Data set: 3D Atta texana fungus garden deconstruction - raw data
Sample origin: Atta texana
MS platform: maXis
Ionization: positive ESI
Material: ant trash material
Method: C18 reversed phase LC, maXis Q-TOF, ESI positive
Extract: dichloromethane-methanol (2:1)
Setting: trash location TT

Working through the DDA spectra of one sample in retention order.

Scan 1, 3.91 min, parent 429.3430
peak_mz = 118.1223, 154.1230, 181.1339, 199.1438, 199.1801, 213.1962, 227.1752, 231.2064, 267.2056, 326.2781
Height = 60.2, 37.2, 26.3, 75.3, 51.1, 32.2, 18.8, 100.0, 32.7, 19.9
assignment = C6H16NO+, C9H16NO+, C10H17N2O+, C10H19N2O2+, C11H23N2O+, C12H25N2O+, C12H23N2O2+, C12H27N2O2+, C15H27N2O2+, -
Result: Ion C22H45N4O4+, likely [M+H]+ of C22H44N4O4; structure open.

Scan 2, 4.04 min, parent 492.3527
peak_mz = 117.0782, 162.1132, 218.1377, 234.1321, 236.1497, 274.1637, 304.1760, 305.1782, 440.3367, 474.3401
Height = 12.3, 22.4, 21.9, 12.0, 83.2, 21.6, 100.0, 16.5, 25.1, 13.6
assignment = -, C7H16NO3+, C10H20NO4+, -, C10H22NO5+, C13H24NO5+, C14H26NO6+, -, -, C25H48NO7+ (loss of H2O)
Result: Ion C25H50NO8+, likely [M+H]+ of C25H49NO8; structure open.

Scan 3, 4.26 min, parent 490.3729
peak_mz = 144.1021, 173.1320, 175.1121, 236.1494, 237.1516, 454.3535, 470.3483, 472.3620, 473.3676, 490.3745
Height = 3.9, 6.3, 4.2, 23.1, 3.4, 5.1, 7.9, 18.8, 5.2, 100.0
assignment = C7H14NO2+, C13H17+, C12H15O+, C10H22NO5+, -, C26H48NO5+ (loss of 2 H2O), -, C26H50NO6+ (loss of H2O), -, C26H52NO7+ (precursor)
Result: Best ion formula, uncertain: C26H52NO7+.

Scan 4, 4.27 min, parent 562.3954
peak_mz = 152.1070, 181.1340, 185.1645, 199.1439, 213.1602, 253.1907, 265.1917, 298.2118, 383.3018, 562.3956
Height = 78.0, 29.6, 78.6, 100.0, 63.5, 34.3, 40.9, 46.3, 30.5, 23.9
assignment = C9H14NO+, C10H17N2O+, C10H21N2O+, C10H19N2O2+, C11H21N2O2+, C14H25N2O2+, C15H25N2O2+, C15H28N3O3+, C20H39N4O3+, C30H52N5O5+ (precursor)
Result: Ion C30H52N5O5+, likely [M+H]+ of C30H51N5O5; structure open. Likely class: Carboxylic acids and derivatives.

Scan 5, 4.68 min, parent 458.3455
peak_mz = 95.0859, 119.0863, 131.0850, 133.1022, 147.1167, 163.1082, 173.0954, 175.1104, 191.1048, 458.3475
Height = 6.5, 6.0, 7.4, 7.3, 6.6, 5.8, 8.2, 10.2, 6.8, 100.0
assignment = C7H11+, C9H11+, C10H11+, -, C11H15+, -, C12H13O+, -, -, C25H48NO6+ (precursor)
Result: [M+H]+ of LDGTS 15:1, C25H47NO6 (rule-based lipid annotation).

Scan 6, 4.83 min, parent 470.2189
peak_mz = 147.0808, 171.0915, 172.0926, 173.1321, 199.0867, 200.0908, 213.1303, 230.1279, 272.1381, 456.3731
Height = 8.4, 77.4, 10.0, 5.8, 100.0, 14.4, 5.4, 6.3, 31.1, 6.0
assignment = C10H11O+, C11H11N2+, -, C13H17+, C12H11N2O+, -, -, C13H16N3O+, C15H18N3O2+, -
Result: Composition C27H28N5O3+; not identified further.
Candidates for C27H29N5O4 [M+H-H2O]+, with the chance of each: CC(C)CC1NC(=O)C(CC2(O)c3ccccc3N3C(=O)C(C)NC32)n2c1nc1ccccc1c2=O 29% | none of these 71%

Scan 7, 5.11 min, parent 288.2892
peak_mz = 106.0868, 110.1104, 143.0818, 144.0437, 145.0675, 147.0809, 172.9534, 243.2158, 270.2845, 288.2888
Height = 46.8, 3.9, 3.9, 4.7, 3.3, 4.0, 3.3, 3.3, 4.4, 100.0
assignment = C4H12NO2+, -, -, -, -, -, -, -, -, C17H38NO2+ (precursor)
Result: Composition C17H38NO2+; not identified further.
Candidates for C17H34O2 [M+NH4]+, with the chance of each: Methyl hexadecanoate, CCCCCCCCCCCCCCCC(=O)OC 30% | FA 17:0, CCCCCCCCCCCCCCCCC(=O)O 9% | none of these 61%

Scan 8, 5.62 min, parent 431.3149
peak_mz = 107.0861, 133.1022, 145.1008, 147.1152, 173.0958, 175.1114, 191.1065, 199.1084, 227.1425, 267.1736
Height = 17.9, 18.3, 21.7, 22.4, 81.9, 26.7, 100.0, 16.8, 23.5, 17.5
assignment = C8H11+, -, C11H13+, -, C12H13O+, C12H15O+, C12H15O2+, -, C16H19O+, -
Result: Composition C27H43O4+; not identified further.

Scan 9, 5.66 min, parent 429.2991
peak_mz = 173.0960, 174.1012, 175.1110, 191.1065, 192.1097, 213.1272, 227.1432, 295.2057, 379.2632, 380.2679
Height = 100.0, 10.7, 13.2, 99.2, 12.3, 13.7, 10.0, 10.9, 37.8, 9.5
assignment = C12H13O+, -, C12H15O+, C12H15O2+, -, C15H17O+, C16H19O+, C21H27O+, C26H35O2+ (loss of CH6O2), -
Result: Composition C27H41O4+; not identified further. Likely class: Steroids and steroid derivatives.

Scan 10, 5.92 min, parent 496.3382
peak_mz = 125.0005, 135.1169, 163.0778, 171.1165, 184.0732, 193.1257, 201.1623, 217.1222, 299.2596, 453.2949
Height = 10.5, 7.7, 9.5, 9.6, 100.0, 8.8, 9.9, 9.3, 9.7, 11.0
assignment = C2H6O4P+, C10H15+, -, C13H15+, C5H15NO4P+, -, -, C14H17O2+, -, C22H46O7P+ (loss of C2H5N)
Result: Composition C24H51NO7P+; not identified further. Likely class: Glycerophospholipids.

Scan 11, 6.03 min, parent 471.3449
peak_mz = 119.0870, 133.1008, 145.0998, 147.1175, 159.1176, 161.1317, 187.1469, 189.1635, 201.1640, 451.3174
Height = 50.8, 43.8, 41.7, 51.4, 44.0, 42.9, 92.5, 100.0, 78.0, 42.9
assignment = -, C10H13+, -, C11H15+, C12H15+, C12H17+, -, C14H21+, C15H21+, -
Result: Composition C30H47O4+; not identified further.

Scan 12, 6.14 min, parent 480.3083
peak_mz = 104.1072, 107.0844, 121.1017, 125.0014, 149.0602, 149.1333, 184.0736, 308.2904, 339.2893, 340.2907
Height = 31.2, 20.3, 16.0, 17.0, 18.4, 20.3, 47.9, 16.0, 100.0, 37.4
assignment = C5H14NO+, -, C9H13+, -, C9H9O2+, C11H17+, C5H15NO4P+, -, C21H39O3+, -
Result: Composition C23H47NO7P+; not identified further. Likely class: Glycerophospholipids.

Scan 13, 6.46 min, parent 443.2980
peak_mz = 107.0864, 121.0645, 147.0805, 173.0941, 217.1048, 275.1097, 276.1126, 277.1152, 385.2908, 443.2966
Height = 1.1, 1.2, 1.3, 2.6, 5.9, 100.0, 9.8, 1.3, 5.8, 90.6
assignment = -, -, -, -, C8H18NaO5+, C10H20NaO7+, -, -, C20H42NaO5+ (loss of C2H2O2), C22H44NaO7+ (precursor)
Result: Ion C22H44NaO7+, likely [M+Na]+ of C22H44O7; structure open.
Candidates for C22H44O7 [M+Na]+, with the chance of each: 3,6,9,12,15-Pentaoxaheptacosanoicacid, CCCCCCCCCCCCOCCOCCOCCOCCOCC(=O)O 30% | CCCCCCCCCCCCOC(=O)COCCOCCOCCOCCO (in silico) 6% | none of these 64%

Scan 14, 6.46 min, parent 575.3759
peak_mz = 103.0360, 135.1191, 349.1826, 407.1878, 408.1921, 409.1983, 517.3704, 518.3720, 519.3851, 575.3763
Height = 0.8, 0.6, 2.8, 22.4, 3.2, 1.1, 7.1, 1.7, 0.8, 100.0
assignment = -, -, C14H30NaO8+, C16H32NaO10+, -, -, -, -, -, C28H56NaO10+ (precursor)
Result: Ion C28H56NaO10+, likely [M+Na]+ of C28H56O10; structure open. Likely class: Carboxylic acids and derivatives.
Candidates for C28H56O10 [M+Na]+, with the chance of each: CCCCCCCCCCCCOCCOCCOCCOCCOCCOCCOCCOCC(=O)O 45% | CCCCCCCCCCCCOC(=O)COCCOCCOCCOCCOCCOCCOCCO (in silico) 5% | none of these 50%

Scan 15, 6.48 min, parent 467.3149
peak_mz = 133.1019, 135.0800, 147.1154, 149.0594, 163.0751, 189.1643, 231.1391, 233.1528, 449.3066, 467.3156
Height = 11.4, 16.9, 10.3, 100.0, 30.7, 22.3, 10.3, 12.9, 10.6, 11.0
assignment = C10H13+, C9H11O+, -, C9H9O2+, C10H11O2+, C14H21+, -, C15H21O2+, C30H41O3+ (loss of H2O), C30H43O4+ (precursor)
Result: Composition C30H43O4+; not identified further.

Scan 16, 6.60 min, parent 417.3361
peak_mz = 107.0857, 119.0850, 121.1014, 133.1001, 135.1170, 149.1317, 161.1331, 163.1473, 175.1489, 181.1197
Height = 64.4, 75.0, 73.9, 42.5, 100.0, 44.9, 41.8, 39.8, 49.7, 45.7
assignment = C8H11+, C9H11+, C9H13+, C10H13+, C10H15+, C11H17+, C12H17+, C12H19+, C13H19+, -
Result: Composition C27H45O3+; not identified further.
Candidates, with the chance of each: Calcitriol, C=C1C(=CC=C2CCCC3(C)C2CCC3C(C)CCCC(C)(C)O)CC(O)CC1O as [M+H]+ 30% | Bile acid, CCC1C(O)C2C3CCC(C(C)CC(C)C(=O)O)C3(C)CCC2C2(C)CCC(O)CC12 as [M+H-H2O]+ 10% | Tacalcitol, C=C1C(=CC=C2CCCC3(C)C2CCC3C(C)CCC(O)C(C)C)CC(O)CC1O as [M+H]+ 10% | none of these 50%

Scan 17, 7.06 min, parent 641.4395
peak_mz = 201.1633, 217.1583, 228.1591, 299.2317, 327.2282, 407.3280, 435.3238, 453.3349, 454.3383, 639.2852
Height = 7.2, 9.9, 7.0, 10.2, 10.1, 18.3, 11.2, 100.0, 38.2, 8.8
assignment = C15H21+, C15H21O+, -, -, -, -, C30H43O2+, C30H45O3+, -, -
Result: Ion C39H61O7+, likely [M+H]+ of C39H60O7; structure open. Likely class: Prenol lipids.

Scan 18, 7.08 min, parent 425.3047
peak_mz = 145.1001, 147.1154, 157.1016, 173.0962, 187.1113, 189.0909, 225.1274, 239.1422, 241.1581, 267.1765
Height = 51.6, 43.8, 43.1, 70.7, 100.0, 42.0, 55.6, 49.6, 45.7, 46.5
assignment = C11H13+, -, C12H13+, C12H13O+, C13H15O+, C12H13O2+, C16H17O+, C17H19O+, C17H21O+, -
Result: Best ion formula, uncertain: C28H41O3+. Likely class: Steroids and steroid derivatives.

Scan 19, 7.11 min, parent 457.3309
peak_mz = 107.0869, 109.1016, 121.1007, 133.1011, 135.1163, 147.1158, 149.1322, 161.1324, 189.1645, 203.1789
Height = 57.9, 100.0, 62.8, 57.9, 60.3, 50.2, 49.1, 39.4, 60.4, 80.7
assignment = -, C8H13+, C9H13+, C10H13+, C10H15+, C11H15+, C11H17+, C12H17+, C14H21+, C15H23+
Result: Composition C29H45O4+; not identified further.

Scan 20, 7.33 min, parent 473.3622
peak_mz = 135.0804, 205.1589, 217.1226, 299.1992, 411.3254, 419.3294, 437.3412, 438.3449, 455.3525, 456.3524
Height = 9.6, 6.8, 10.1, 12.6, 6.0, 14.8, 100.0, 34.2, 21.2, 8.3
assignment = C9H11O+, C14H21O+, C14H17O2+, C20H27O2+, C28H43O2+ (loss of C2H6O2), C30H43O+ (loss of 3 H2O), C30H45O2+ (loss of 2 H2O), -, C30H47O3+ (loss of H2O), -
Result: Ion C30H49O4+, likely [M+H]+ of C30H48O4; structure open.

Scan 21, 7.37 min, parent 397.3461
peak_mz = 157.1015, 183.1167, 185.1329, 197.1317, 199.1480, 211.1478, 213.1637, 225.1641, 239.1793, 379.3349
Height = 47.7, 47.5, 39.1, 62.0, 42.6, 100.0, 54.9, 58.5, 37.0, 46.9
assignment = C12H13+, C14H15+, C14H17+, C15H17+, C15H19+, C16H19+, C16H21+, C17H21+, C18H23+, C28H43+ (loss of H2O)
Result: Composition C28H45O+; not identified further. Likely class: Steroids and steroid derivatives.

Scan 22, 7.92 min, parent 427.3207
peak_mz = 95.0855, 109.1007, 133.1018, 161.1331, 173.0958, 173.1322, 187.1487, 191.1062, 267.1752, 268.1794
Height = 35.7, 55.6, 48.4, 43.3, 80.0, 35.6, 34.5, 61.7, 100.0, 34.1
assignment = C7H11+, C8H13+, C10H13+, C12H17+, C12H13O+, C13H17+, C14H19+, C12H15O2+, C19H23O+, -
Result: Composition C28H43O3+; not identified further.

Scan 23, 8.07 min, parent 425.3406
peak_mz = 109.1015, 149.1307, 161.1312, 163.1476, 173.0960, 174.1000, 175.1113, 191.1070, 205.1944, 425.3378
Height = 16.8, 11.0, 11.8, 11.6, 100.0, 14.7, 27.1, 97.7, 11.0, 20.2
assignment = C8H13+, -, -, C12H19+, C12H13O+, -, C12H15O+, C12H15O2+, C15H25+, C29H45O2+ (precursor)
Result: Composition C29H45O2+; not identified further. Likely class: Steroids and steroid derivatives.

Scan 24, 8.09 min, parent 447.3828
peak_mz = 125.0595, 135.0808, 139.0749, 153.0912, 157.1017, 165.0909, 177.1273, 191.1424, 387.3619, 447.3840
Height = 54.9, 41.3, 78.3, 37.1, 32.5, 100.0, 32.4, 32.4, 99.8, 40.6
assignment = C7H9O2+, C9H11O+, C8H11O2+, C9H13O2+, C12H13+, C10H13O2+, C12H17O+, C13H19O+, C27H47O+ (loss of C2H4O2), C29H51O3+ (precursor)
Result: Composition C29H51O3+; not identified further.

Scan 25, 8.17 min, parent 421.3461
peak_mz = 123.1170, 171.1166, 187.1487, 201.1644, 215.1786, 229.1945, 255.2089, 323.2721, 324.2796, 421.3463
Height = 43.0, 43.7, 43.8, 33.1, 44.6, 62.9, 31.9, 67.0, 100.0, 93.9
assignment = C9H15+, C13H15+, C14H19+, C15H21+, C16H23+, C17H25+, -, C24H35+ (loss of C6H10O), C24H36+•, C30H45O+ (precursor)
Result: Composition C30H45O+; not identified further.

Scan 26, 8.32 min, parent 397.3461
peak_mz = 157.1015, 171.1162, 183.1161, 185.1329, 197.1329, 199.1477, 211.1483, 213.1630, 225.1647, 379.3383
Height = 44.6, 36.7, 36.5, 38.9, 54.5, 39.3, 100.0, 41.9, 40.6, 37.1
assignment = C12H13+, C13H15+, C14H15+, C14H17+, C15H17+, C15H19+, C16H19+, C16H21+, C17H21+, -
Result: Composition C28H45O+; not identified further. Likely class: Steroids and steroid derivatives.

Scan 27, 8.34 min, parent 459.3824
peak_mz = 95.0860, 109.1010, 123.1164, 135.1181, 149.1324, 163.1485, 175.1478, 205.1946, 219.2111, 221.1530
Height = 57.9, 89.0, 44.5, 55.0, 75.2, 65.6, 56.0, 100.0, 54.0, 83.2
assignment = C7H11+, C8H13+, C9H15+, -, C11H17+, C12H19+, C13H19+, C15H25+, C16H27+, C14H21O2+
Result: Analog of Alpha-Boswellic acid (CC1(C)CCC2(C)CCC3(C)C(=CCC4C5(C)CCC(O)C(C)(C(=O)O)C5CCC43C)C2C1); mass difference +2.0157, +H2. Formula C30H50O3, [M+H]+. The scaffold is a hypothesis.

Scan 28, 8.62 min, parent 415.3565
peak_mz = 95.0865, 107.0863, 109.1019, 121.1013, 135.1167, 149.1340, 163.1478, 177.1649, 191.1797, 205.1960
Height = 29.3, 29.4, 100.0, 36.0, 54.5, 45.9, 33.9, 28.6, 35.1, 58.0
assignment = -, C8H11+, C8H13+, C9H13+, C10H15+, -, C12H19+, -, C14H23+, C15H25+
Result: Composition C28H47O2+; not identified further.

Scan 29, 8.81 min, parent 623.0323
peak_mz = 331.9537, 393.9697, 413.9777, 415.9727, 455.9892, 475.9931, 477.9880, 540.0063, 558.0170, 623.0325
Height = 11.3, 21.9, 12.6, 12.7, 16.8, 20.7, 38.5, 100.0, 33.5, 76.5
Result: Not annotated.

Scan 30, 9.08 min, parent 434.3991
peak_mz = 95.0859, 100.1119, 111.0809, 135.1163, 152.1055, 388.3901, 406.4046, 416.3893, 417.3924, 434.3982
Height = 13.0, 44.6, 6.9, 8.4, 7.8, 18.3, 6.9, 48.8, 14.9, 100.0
assignment = C7H11+, C6H14N+, C7H11O+, C10H15+, -, -, C27H52NO+ (loss of CO), C28H50NO+ (loss of H2O), -, C28H52NO2+ (precursor)
Result: Composition C28H52NO2+; not identified further.

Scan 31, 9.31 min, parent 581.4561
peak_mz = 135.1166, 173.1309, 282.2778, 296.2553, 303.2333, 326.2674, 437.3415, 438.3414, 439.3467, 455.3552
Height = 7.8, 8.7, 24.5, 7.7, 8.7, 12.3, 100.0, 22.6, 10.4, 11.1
assignment = C10H15+, -, -, -, -, -, C30H45O2+, -, -, -
Result: Composition C38H61O4+; not identified further.

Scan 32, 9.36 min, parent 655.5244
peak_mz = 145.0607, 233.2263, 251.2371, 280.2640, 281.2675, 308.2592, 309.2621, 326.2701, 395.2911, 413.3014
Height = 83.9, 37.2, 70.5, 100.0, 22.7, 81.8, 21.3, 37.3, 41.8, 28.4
assignment = C5H9N2O3+, C17H29+, C17H31O+, C18H34NO+, -, C19H34NO2+, -, C19H36NO3+, C22H39N2O4+, C22H41N2O5+
Result: Ion C37H71N2O7+, likely [M+H]+ of C37H70N2O7; structure open. Likely class: Carboxylic acids and derivatives.
Candidates for C37H70N2O7 [M+H]+, with the chance of each: CC(C)CCCCCCCCCCCC(=O)OC(CCCCCCCCCCCC(C)C)CC(=O)NCC(=O)NC(CO)C(=O)O 49% | NAGlySer 15:0/17:0, CCCCCCCCCCCCCCC(=O)OC(CCCCCCCC)CCCCCCCC(=O)NCC(=O)NC(CO)C(=O)O 5% | none of these 46%

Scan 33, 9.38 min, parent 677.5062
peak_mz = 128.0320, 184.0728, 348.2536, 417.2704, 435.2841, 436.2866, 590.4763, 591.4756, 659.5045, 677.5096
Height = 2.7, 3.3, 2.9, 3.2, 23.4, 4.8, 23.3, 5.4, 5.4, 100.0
assignment = C3H7NNaO3+, -, C21H34NO3+, C22H38N2NaO4+, C22H40N2NaO5+, -, -, C35H63N2O5+ (loss of C2H7NaO2), -, C37H70N2NaO7+ (precursor)
Result: Ion C37H70N2NaO7+, likely [M+Na]+ of C37H70N2O7; structure open. Likely class: Carboxylic acids and derivatives.
Candidates for C37H70N2O7 [M+Na]+, with the chance of each: CC(C)CCCCCCCCCCCC(=O)OC(CCCCCCCCCCCC(C)C)CC(=O)NCC(=O)NC(CO)C(=O)O 48% | NAGlySer 15:0/17:0, CCCCCCCCCCCCCCC(=O)OC(CCCCCCCC)CCCCCCCC(=O)NCC(=O)NC(CO)C(=O)O 7% | CCCC(C)CCCCCCCCCC(CC(=O)NCC(=O)NC(CO)C(=O)O)OC(=O)CCCCCCCCCCCC(C)C 5% | none of these 40%

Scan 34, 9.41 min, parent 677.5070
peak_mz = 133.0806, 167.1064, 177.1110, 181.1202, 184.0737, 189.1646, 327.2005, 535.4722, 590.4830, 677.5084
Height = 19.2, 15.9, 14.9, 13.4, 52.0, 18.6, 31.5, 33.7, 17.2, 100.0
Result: Unknown.

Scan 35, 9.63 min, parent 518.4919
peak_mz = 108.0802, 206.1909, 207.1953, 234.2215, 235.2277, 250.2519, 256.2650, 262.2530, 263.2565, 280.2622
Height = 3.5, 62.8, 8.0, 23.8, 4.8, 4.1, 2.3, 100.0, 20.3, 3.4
assignment = -, C14H24N+, -, C16H28N+, -, C17H32N+, -, C18H32N+, -, -
Result: Ion C34H64NO2+, likely [M+H-H2O]+ of C34H65NO3; structure open. Likely class: Fatty Acyls.

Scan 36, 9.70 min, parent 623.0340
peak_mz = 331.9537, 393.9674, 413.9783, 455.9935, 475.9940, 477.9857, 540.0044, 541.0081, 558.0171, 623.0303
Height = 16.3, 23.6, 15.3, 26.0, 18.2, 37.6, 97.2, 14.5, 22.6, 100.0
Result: Not annotated.

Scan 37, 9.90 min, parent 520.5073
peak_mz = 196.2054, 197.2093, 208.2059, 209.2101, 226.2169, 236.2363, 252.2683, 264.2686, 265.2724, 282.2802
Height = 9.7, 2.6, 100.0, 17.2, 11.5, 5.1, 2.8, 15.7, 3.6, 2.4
assignment = C13H26N+, -, C14H26N+, -, C14H28NO+, C16H30N+, -, C18H34N+, -, -
Result: Composition C34H66NO2+; not identified further. Likely class: Sphingolipids.

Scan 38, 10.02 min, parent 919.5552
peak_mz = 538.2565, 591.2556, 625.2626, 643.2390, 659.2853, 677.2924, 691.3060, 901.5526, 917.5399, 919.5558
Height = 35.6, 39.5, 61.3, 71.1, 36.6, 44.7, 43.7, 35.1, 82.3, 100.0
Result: Unknown.

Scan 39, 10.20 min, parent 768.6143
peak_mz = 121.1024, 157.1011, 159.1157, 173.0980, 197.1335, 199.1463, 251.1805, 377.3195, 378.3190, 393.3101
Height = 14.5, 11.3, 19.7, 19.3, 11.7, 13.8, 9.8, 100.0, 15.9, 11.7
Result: Unknown.

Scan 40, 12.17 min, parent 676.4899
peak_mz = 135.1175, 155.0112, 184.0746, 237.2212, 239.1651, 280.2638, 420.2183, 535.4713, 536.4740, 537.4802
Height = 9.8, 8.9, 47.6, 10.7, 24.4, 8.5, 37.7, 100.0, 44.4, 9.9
assignment = C10H15+, C3H8O5P+, C12H10NO+, C16H29O+, C14H23O3+, C18H34NO+, -, C34H63O4+, -, -
Result: Composition C36H71NO8P+; not identified further. Likely class: Glycerophospholipids.

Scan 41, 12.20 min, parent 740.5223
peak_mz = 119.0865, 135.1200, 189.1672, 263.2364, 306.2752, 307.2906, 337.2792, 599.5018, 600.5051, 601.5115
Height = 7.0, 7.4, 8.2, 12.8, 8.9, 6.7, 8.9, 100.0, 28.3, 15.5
assignment = -, -, -, C18H31O+, -, -, -, C39H67O4+, -, -
Result: Composition C41H75NO8P+; not identified further. Likely class: Glycerophospholipids.
